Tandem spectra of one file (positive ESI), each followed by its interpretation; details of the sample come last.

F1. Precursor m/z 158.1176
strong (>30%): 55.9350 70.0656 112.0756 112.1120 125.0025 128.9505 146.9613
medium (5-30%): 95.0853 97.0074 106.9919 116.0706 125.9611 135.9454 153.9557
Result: Ion formula C8H16NO2+; adduct and structure open. Estimated probability 0.98. Eluted at 206 s. Collision energy 30.
Peak formulas, by exact mass: 70.0656: C4H8N+ loss of C4H8O2; 95.0853: C7H11+ loss of CH5NO2; 112.0756: C6H10NO+ loss of C2H6O; 112.1120: C7H14N+ loss of CH2O2; 116.0706: C5H10NO2+ loss of C3H6

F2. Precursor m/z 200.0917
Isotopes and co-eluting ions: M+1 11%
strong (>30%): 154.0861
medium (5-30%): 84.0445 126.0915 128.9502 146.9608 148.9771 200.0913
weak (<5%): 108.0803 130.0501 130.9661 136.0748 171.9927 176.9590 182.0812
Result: Ion formula C9H14NO4+; adduct and structure open. Likely class: Carboxylic acids and derivatives. Estimated probability 1.00. Eluted at 211 s. Collision energy 30.
Peak formulas, by exact mass: 84.0445: C4H6NO+; 126.0915: C7H12NO+ loss of C2H2O3; 130.0501: C5H8NO3+ loss of C4H6O; 154.0861: C8H12NO2+ loss of CH2O2; 200.0913: precursor

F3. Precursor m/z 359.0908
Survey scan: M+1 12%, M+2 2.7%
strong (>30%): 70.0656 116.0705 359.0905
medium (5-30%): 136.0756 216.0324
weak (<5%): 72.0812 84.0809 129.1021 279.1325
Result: Likely formula C14H18N2O7S ([M+H]+, ion C14H19N2O7S+). Estimated probability 1.00. Eluted at 240 s. Collision energy 30.
Peak formulas, by exact mass: 70.0656: C4H8N+; 116.0705: C5H10NO2+; 136.0756: C8H10NO+; 216.0324: C8H10NO4S+; 359.0905: precursor
Possible structures for C14H18N2O7S [M+H]+ (probability): NC(Cc1ccc(OS(=O)(=O)O)cc1)C(=O)N1CCCC1C(=O)O (in silico) (0.21); something else (0.79)

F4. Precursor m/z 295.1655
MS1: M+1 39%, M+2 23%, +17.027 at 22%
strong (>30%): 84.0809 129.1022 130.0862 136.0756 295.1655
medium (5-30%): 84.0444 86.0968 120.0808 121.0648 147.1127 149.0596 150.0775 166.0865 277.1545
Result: Level 3: related to the [M+H]+ ion of a known compound, NCCCCC(NC(=O)Cc1ccccc1)C(=O)O, with +CH2O (+30.0106 Da). (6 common, 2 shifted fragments) Ion C15H23N2O4+, neutral C15H22N2O4. The scaffold is a hypothesis. Eluted at 258 s. Collision energy 30.
Peak formulas, by exact mass: 84.0809: C5H10N+; 121.0648: C8H9O+; 129.1022: C6H13N2O+; 130.0862: C6H12NO2+; 136.0756: C8H10NO+; 147.1127: C6H15N2O2+; 166.0865: C9H12NO2+; 277.1545: C15H21N2O3+ loss of H2O; 295.1655: precursor

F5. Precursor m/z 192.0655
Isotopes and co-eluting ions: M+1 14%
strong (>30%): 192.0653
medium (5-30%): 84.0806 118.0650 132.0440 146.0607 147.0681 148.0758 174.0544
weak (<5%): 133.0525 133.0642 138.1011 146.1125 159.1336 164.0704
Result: Likely formula C10H9NO3 ([M+H]+, ion C10H10NO3+). Estimated probability 0.89. Eluted at 263 s. Collision energy 30.
Peak formulas, by exact mass: 118.0650: C8H8N+ loss of C2H2O3; 132.0440: C8H6NO+ loss of C2H4O2; 133.0525: C8H7NO+•; 133.0642: C9H9O+ loss of CHNO2; 146.0607: C9H8NO+ loss of CH2O2; 147.0681: C9H9NO+•; 148.0758: C9H10NO+ loss of CO2; 164.0704: C9H10NO2+ loss of CO; 174.0544: C10H8NO2+ loss of H2O; 192.0653: precursor

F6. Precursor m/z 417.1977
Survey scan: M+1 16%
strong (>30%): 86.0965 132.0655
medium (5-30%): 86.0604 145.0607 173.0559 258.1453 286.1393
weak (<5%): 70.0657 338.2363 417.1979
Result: Likely formula C17H28N4O8 ([M+H]+, ion C17H29N4O8+). Estimated probability 0.99. Eluted at 264 s. Collision energy 30.
Peak formulas, by exact mass: 86.0604: C4H8NO+; 86.0965: C5H12N+; 132.0655: C5H10NO3+; 145.0607: C5H9N2O3+; 173.0559: C6H9N2O4+; 258.1453: C11H20N3O4+; 286.1393: C12H20N3O5+; 417.1979: precursor
Possible structures for C17H28N4O8 [M+H]+ (probability): CCC(C)C(NC(=O)C(CC(=O)O)NC(=O)CN)C(=O)N1CC(O)CC1C(=O)O (in silico) (0.07); CC(C)CC(NC(=O)CNC(=O)C(N)CC(=O)O)C(=O)N1CC(O)CC1C(=O)O (in silico) (0.07); CCC(C)C(NC(=O)CNC(=O)C(N)CC(=O)O)C(=O)N1CC(O)CC1C(=O)O (in silico) (0.04); something else (0.82)

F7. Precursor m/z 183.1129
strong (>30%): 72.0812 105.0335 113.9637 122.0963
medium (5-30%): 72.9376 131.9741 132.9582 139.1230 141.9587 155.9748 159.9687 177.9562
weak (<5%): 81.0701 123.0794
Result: Ion formula C9H15N2O2+; adduct and structure open. This ion alone may not settle the call. Estimated probability 0.98. Eluted at 273 s. Collision energy 30.
Peak formulas, by exact mass: 72.0812: C4H10N+; 81.0701: C6H9+; 105.0335: C7H5O+ loss of C2H10N2O; 122.0963: C8H12N+ loss of CH3NO2; 139.1230: C8H15N2+ loss of CO2

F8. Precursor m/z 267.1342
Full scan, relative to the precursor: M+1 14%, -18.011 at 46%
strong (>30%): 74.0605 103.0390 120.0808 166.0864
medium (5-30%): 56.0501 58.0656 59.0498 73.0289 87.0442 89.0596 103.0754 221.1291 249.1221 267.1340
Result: Formula C13H18N2O4, ion [M+H]+. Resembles H-Thr-Phe-OH (CC(O)C(N)C(=O)NC(Cc1ccccc1)C(=O)O) but not peak for peak; possibly an isomer. Eluted at 278 s. Collision energy 30.
Peak formulas, by exact mass: 56.0501: C3H6N+; 58.0656: C3H8N+; 73.0289: C3H5O2+; 74.0605: C3H8NO+; 120.0808: C8H10N+; 166.0864: C9H12NO2+; 221.1291: C12H17N2O2+ loss of CH2O2; 267.1340: precursor

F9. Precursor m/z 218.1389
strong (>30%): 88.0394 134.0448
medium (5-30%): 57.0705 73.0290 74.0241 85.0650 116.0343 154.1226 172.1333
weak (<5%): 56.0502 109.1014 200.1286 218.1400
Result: Ion formula C10H20NO4+; adduct and structure open. Estimated probability 1.00. Eluted at 281 s. Collision energy 30.
Peak formulas, by exact mass: 57.0705: C4H9+; 73.0290: C3H5O2+; 74.0241: C2H4NO2+; 85.0650: C5H9O+; 88.0394: C3H6NO2+; 116.0343: C4H6NO3+; 134.0448: C4H8NO4+ loss of C6H12; 154.1226: C9H16NO+ loss of CH2O2 + H2O; 172.1333: C9H18NO2+ loss of CH2O2; 200.1286: C10H18NO3+ loss of H2O; 218.1400: precursor

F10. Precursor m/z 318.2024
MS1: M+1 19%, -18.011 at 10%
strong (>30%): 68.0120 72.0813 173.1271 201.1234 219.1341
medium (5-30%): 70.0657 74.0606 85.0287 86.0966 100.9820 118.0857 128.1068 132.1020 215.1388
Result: Likely formula C14H27N3O5 ([M+H]+, ion C14H28N3O5+). Estimated probability 0.95. Eluted at 290 s. Collision energy 30.
Peak formulas, by exact mass: 70.0657: C4H8N+; 72.0813: C4H10N+; 74.0606: C3H8NO+; 85.0287: C4H5O2+; 86.0966: C5H12N+; 118.0857: C5H12NO2+; 128.1068: C7H14NO+; 132.1020: C6H14NO2+; 201.1234: C9H17N2O3+; 215.1388: C10H19N2O3+; 219.1341: C9H19N2O4+ loss of C5H9NO
Possible structures for C14H27N3O5 [M+H]+ (probability): Val-Thr-Val, CC(C)C(N)C(=O)NC(C(=O)NC(C(=O)O)C(C)C)C(C)O (0.49); something else (0.51)

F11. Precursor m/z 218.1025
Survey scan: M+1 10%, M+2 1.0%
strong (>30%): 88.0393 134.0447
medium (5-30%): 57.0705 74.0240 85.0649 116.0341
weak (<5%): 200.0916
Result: Likely formula C9H15NO5 ([M+H]+, ion C9H16NO5+). Likely class: Carboxylic acids and derivatives. Estimated probability 0.99. Eluted at 292 s. Collision energy 30.
Peak formulas, by exact mass: 57.0705: C4H9+; 74.0240: C2H4NO2+; 85.0649: C5H9O+; 88.0393: C3H6NO2+; 116.0341: C4H6NO3+; 134.0447: C4H8NO4+ loss of C5H8O
Possible structures for C9H15NO5 [M+H]+ (probability): 2-(pentanoylamino)butanedioic acid, CCCCC(=O)NC(CC(=O)O)C(=O)O (in silico) (0.23); something else (0.77)

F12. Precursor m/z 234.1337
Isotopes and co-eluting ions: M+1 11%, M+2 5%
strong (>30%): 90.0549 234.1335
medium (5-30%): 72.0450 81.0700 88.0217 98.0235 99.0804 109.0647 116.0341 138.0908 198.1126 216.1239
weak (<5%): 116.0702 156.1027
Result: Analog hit: pantothenic acid | CC(C)(CO)C(O)C(=O)NCCC(=O)O | [M+H]+ | delta +14.0157 | +CH2. (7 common, 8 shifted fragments) Formula C10H19NO5, [M+H]+. The link is tentative. Eluted at 292 s. Collision energy 30.
Peak formulas, by exact mass: 72.0450: C3H6NO+; 81.0700: C6H9+; 90.0549: C3H8NO2+; 98.0235: C4H4NO2+; 99.0804: C6H11O+; 109.0647: C7H9O+; 116.0341: C4H6NO3+; 138.0908: C8H12NO+ loss of C2H8O4; 156.1027: C8H14NO2+ loss of C2H6O3; 198.1126: C10H16NO3+ loss of 2 H2O; 216.1239: C10H18NO4+ loss of H2O; 234.1335: precursor

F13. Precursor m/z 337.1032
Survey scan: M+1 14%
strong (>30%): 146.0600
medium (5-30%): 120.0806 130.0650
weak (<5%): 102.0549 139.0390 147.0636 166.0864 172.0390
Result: Formula C15H16N2O7 ([M+H]+), rings plus double bonds: 9. No structure assigned. Eluted at 300 s. Collision energy 30.
Peak formulas, by exact mass: 120.0806: C8H10N+; 130.0650: C9H8N+; 146.0600: C9H8NO+; 166.0864: C9H12NO2+

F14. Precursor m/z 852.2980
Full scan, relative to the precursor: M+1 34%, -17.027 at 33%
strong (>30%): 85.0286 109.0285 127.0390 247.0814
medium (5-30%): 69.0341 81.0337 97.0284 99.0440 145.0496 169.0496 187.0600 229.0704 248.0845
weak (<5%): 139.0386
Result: Likely formula C32H50O25 ([M+NH4]+, ion C32H54NO25+). Estimated probability 0.93. Eluted at 303 s. Collision energy 30.
Peak formulas, by exact mass: 69.0341: C4H5O+; 81.0337: C5H5O+; 85.0286: C4H5O2+; 97.0284: C5H5O2+; 99.0440: C5H7O2+; 109.0285: C6H5O2+; 127.0390: C6H7O3+; 145.0496: C6H9O4+; 169.0496: C8H9O4+; 187.0600: C8H11O5+; 229.0704: C10H13O6+; 247.0814: C10H15O7+

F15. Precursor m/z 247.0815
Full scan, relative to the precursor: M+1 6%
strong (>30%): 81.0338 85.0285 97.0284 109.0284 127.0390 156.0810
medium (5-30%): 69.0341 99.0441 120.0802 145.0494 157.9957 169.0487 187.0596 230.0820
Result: Ion formula C10H15O7+; adduct and structure open. Estimated probability 1.00. Eluted at 304 s. Collision energy 30.
Peak formulas, by exact mass: 69.0341: C4H5O+; 81.0338: C5H5O+; 85.0285: C4H5O2+; 97.0284: C5H5O2+; 99.0441: C5H7O2+; 109.0284: C6H5O2+; 127.0390: C6H7O3+; 145.0494: C6H9O4+; 169.0487: C8H9O4+ loss of C2H6O3; 187.0596: C8H11O5+ loss of C2H4O2
Possible structures (probability): CC(=O)OC1C2COC(O2)C(OC(C)=O)C1O as [M+H]+ (0.09); cellulose acetate, CC(=O)OCC1OC(O)C(OC(C)=O)C(O)C1O as [M+H-H2O]+ (0.05); CC(=O)OC1C2OCC(O2)C(O)C1OC(C)=O as [M+H]+ (0.04); CC(=O)OCC1OC(O)(COC(C)=O)C(O)C1O as [M+H-H2O]+ (0.04); something else (0.78)

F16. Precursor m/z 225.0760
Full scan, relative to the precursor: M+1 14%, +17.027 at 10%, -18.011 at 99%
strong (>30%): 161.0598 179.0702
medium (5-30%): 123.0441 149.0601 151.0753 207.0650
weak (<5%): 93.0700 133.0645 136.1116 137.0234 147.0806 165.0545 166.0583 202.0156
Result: Likely formula C11H12O5 ([M+H]+, ion C11H13O5+). Estimated probability 0.96. Eluted at 305 s. Collision energy 30.
Peak formulas, by exact mass: 93.0700: C7H9+; 123.0441: C7H7O2+; 149.0601: C9H9O2+ loss of C2H4O3; 151.0753: C9H11O2+ loss of C2H2O3; 161.0598: C10H9O2+ loss of CH2O2 + H2O; 179.0702: C10H11O3+ loss of CH2O2; 207.0650: C11H11O4+ loss of H2O

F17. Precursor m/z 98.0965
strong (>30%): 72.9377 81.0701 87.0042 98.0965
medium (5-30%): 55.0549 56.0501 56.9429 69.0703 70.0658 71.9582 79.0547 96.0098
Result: Ion formula C6H12N+; adduct and structure open. Estimated probability 0.99. Eluted at 306 s. Collision energy 30.
Peak formulas, by exact mass: 55.0549: C4H7+ loss of C2H5N; 56.0501: C3H6N+ loss of C3H6; 69.0703: C5H9+ loss of CH3N; 70.0658: C4H8N+ loss of C2H4; 81.0701: C6H9+ loss of NH3; 98.0965: precursor

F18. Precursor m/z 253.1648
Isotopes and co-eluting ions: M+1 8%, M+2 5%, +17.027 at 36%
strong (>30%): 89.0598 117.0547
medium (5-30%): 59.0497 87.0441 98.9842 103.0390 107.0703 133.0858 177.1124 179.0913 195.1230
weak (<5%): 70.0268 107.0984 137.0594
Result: Likely formula C11H24O6 ([M+H]+, ion C11H25O6+). Estimated probability 0.99. Eluted at 307 s. Collision energy 30.
Peak formulas, by exact mass: 59.0497: C3H7O+; 87.0441: C4H7O2+; 89.0598: C4H9O2+; 103.0390: C4H7O3+; 107.0703: C4H11O3+; 117.0547: C5H9O3+; 137.0594: C8H9O2+; 177.1124: C8H17O4+ loss of C3H8O2; 179.0913: C7H15O5+ loss of C4H10O; 195.1230: C8H19O5+ loss of C3H6O

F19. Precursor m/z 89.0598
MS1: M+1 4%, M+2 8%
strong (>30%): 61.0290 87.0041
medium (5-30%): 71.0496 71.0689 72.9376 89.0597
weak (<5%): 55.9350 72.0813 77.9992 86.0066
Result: Ion formula C4H9O2+; adduct and structure open. Possibly formed in the source. Estimated probability 0.90. Eluted at 308 s. Collision energy 30.
Peak formulas, by exact mass: 61.0290: C2H5O2+ loss of C2H4; 71.0496: C4H7O+ loss of H2O; 89.0597: precursor

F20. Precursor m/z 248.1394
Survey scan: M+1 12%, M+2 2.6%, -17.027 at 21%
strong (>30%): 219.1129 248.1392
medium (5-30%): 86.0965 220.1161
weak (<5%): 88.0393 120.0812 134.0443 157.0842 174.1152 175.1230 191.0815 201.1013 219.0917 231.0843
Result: Ion formula C13H18N3O2+; adduct and structure open. This ion alone may not settle the call. Estimated probability 0.92. Eluted at 311 s. Collision energy 30.
Peak formulas, by exact mass: 86.0965: C5H12N+; 191.0815: C10H11N2O2+ loss of C3H7N; 219.1129: C12H15N2O2+ loss of CH3N; 248.1392: precursor

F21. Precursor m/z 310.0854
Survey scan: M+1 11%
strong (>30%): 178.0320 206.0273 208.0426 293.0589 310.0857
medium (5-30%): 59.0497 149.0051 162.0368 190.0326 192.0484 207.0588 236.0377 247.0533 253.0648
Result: Likely formula C13H15N3O4S ([M+H]+, ion C13H16N3O4S+). Estimated probability 0.90. Eluted at 319 s. Collision energy 30.
Peak formulas, by exact mass: 59.0497: C3H7O+; 149.0051: C8H5OS+; 162.0368: C9H8NS+; 178.0320: C9H8NOS+; 190.0326: C10H8NOS+; 192.0484: C10H10NOS+; 206.0273: C10H8NO2S+; 207.0588: C10H11N2OS+; 208.0426: C10H10NO2S+; 236.0377: C11H10NO3S+ loss of C2H6N2O; 247.0533: C12H11N2O2S+ loss of CH5NO2; 253.0648: C11H13N2O3S+ loss of C2H3NO; 293.0589: C13H13N2O4S+ loss of NH3; 310.0857: precursor
Possible structures for C13H15N3O4S [M+H]+ (probability): NC(Cc1cc(O)c2c(c1)SCC=N2)C(=O)NCC(=O)O (in silico) (0.12); CNC(=O)C1=Nc2c(O)cc(CC(N)C(=O)O)cc2SC1 (in silico) (0.05); something else (0.83)

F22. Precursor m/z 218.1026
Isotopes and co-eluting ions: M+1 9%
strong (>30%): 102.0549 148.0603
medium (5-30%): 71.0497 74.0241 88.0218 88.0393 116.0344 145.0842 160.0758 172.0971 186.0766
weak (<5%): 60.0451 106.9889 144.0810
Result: Ion formula C9H16NO5+; adduct and structure open. Likely class: Carboxylic acids and derivatives. Estimated probability 0.94. Eluted at 321 s. Collision energy 30.
Peak formulas, by exact mass: 71.0497: C4H7O+; 74.0241: C2H4NO2+; 88.0393: C3H6NO2+; 102.0549: C4H8NO2+; 116.0344: C4H6NO3+; 148.0603: C5H10NO4+ loss of C4H6O; 172.0971: C8H14NO3+ loss of CH2O2; 186.0766: C8H12NO4+ loss of CH4O

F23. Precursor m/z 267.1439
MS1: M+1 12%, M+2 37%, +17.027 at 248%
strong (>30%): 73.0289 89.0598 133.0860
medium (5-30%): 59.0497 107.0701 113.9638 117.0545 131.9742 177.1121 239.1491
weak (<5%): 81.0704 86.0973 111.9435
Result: Likely formula C11H22O7 ([M+H]+, ion C11H23O7+). Estimated probability 0.97. Eluted at 329 s. Collision energy 30.
Peak formulas, by exact mass: 59.0497: C3H7O+; 73.0289: C3H5O2+; 81.0704: C6H9+; 89.0598: C4H9O2+; 107.0701: C4H11O3+; 117.0545: C5H9O3+; 177.1121: C8H17O4+ loss of C3H6O3; 239.1491: C10H23O6+ loss of CO
Possible structures for C11H22O7 [M+H]+ (probability): O=COCCOCCOCCOCCOCCO (in silico) (0.22); something else (0.78)

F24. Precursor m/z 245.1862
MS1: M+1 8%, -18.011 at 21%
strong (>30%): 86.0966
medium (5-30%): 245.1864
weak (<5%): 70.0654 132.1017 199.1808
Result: Ion formula C12H25N2O3+; adduct and structure open. Estimated probability 1.00. Eluted at 330 s. Collision energy 30.
Peak formulas, by exact mass: 86.0966: C5H12N+; 132.1017: C6H14NO2+; 245.1864: precursor

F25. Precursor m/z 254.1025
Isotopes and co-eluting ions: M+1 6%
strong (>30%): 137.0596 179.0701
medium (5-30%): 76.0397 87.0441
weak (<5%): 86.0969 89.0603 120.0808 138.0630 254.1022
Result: Ion formula C12H16NO5+; adduct and structure open. Estimated probability 1.00. Eluted at 330 s. Collision energy 30.
Peak formulas, by exact mass: 76.0397: C2H6NO2+; 87.0441: C4H7O2+; 120.0808: C8H10N+; 137.0596: C8H9O2+; 179.0701: C10H11O3+ loss of C2H5NO2; 254.1022: precursor

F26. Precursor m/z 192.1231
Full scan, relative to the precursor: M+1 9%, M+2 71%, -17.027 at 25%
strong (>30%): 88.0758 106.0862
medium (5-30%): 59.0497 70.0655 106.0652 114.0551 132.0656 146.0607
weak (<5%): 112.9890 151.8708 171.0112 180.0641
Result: Likely formula C8H17NO4 ([M+H]+, ion C8H18NO4+). Estimated probability 0.93. Eluted at 337 s. Collision energy 30.
Peak formulas, by exact mass: 59.0497: C3H7O+; 70.0655: C4H8N+; 88.0758: C4H10NO+; 106.0652: C7H8N+ loss of CH10O4; 106.0862: C4H12NO2+ loss of C4H6O2; 114.0551: C5H8NO2+ loss of C3H10O2; 132.0656: C5H10NO3+ loss of C3H8O

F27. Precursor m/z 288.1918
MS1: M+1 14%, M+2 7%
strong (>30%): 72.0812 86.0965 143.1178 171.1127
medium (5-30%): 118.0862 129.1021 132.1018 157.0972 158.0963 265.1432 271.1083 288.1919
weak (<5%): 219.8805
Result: Likely formula C13H25N3O4 ([M+H]+, ion C13H26N3O4+). Estimated probability 0.99. Eluted at 337 s. Collision energy 30.
Peak formulas, by exact mass: 72.0812: C4H10N+; 86.0965: C5H12N+; 118.0862: C5H12NO2+; 129.1021: C6H13N2O+; 132.1018: C6H14NO2+; 143.1178: C7H15N2O+; 157.0972: C7H13N2O2+; 158.0963: C11H12N+; 171.1127: C8H15N2O2+; 288.1919: precursor
Possible structures for C13H25N3O4 [M+H]+ (probability): Gly-Ile-Val, CCC(C)C(NC(=O)CN)C(=O)NC(C(=O)O)C(C)C (0.23); Gly-Leu-Val, CC(C)CC(NC(=O)CN)C(=O)NC(C(=O)O)C(C)C (0.07); something else (0.70)

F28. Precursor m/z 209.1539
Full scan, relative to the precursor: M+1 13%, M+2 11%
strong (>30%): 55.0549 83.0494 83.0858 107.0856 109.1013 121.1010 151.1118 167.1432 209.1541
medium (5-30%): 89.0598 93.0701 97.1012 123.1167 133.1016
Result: Ion formula C13H21O2+; adduct and structure open. Estimated probability 1.00. Eluted at 344 s. Collision energy 30.
Peak formulas, by exact mass: 55.0549: C4H7+; 83.0494: C5H7O+; 83.0858: C6H11+; 93.0701: C7H9+; 97.1012: C7H13+; 107.0856: C8H11+; 109.1013: C8H13+; 121.1010: C9H13+ loss of C4H8O2; 123.1167: C9H15+ loss of C4H6O2; 151.1118: C10H15O+ loss of C3H6O; 167.1432: C11H19O+ loss of C2H2O; 209.1541: precursor

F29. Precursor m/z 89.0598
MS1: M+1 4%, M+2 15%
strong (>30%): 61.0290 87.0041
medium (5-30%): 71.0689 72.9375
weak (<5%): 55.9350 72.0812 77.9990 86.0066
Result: Ion formula C4H9O2+; adduct and structure open. Possibly formed in the source. Estimated probability 0.90. Eluted at 356 s. Collision energy 30.
Peak formulas, by exact mass: 61.0290: C2H5O2+ loss of C2H4

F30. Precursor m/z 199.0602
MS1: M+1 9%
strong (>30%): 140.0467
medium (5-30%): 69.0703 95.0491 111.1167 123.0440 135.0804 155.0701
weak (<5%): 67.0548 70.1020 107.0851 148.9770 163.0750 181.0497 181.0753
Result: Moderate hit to Syringic acid, COc1cc(C(=O)O)cc(OC)c1O; C9H10O5 as [M+H]+. The formula is firmer than the structure. Eluted at 359 s. Collision energy 30.
Peak formulas, by exact mass: 67.0548: C5H7+; 95.0491: C6H7O+; 123.0440: C7H7O2+ loss of C2H4O3; 140.0467: C7H8O3+•; 155.0701: C8H11O3+ loss of CO2; 181.0497: C9H9O4+ loss of H2O

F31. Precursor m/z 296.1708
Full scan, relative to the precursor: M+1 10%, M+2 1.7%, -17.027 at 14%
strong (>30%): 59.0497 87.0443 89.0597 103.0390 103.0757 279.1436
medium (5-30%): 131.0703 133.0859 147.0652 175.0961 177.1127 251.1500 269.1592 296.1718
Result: Ion formula C12H26NO7+; adduct and structure open. Estimated probability 0.91. Eluted at 364 s. Collision energy 30.
Peak formulas, by exact mass: 59.0497: C3H7O+; 87.0443: C4H7O2+; 89.0597: C4H9O2+; 103.0390: C4H7O3+; 103.0757: C5H11O2+; 131.0703: C6H11O3+; 147.0652: C6H11O4+; 175.0961: C8H15O4+; 177.1127: C8H17O4+; 251.1500: C11H23O6+ loss of CH3NO; 269.1592: C11H25O7+ loss of HCN; 279.1436: C12H23O7+ loss of NH3; 296.1718: precursor

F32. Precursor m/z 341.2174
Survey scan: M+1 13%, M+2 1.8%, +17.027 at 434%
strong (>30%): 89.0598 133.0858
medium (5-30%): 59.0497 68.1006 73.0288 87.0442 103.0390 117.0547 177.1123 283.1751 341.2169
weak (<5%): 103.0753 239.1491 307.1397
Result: Likely formula C15H32O8 ([M+H]+, ion C15H33O8+). Likely class: Organooxygen compounds. Estimated probability 0.96. Eluted at 365 s. Collision energy 30.
Peak formulas, by exact mass: 59.0497: C3H7O+; 73.0288: C3H5O2+; 87.0442: C4H7O2+; 89.0598: C4H9O2+; 103.0390: C4H7O3+; 117.0547: C5H9O3+; 177.1123: C8H17O4+; 283.1751: C12H27O7+ loss of C3H6O; 341.2169: precursor
Possible structures for C15H32O8 [M+H]+ (probability): CC(O)COCCOCCOCCOCCOCCOCCO (0.26); COCCOCCOCCOCCOCCOCCOCCO (0.21); OCCCOCCOCCOCCOCCOCCOCCO (0.10); CC(CO)OCCOCCOCCOCCOCCOCCO (in silico) (0.08); something else (0.35)

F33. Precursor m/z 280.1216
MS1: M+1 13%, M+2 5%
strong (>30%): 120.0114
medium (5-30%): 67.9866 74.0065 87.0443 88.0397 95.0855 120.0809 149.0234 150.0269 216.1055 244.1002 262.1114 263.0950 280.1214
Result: Likely formula C11H21NO5S ([M+H]+, ion C11H22NO5S+). Estimated probability 0.95. Eluted at 366 s. Collision energy 30.
Peak formulas, by exact mass: 74.0065: C2H4NS+; 87.0443: C4H7O2+; 88.0397: C3H6NO2+; 95.0855: C7H11+; 120.0114: C3H6NO2S+; 120.0809: C8H10N+; 149.0234: C8H5O3+; 216.1055: C10H18NO2S+ loss of CH2O2 + H2O; 244.1002: C11H18NO3S+ loss of 2 H2O; 262.1114: C11H20NO4S+ loss of H2O; 263.0950: C11H19O5S+ loss of NH3; 280.1214: precursor
Possible structures for C11H21NO5S [M+H]+ (probability): CCCCCC(O)C(SCC(N)C(=O)O)C(=O)O (in silico) (0.15); something else (0.85)

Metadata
Acquired on: Thermo Scientific Q Exactive Plus
Repository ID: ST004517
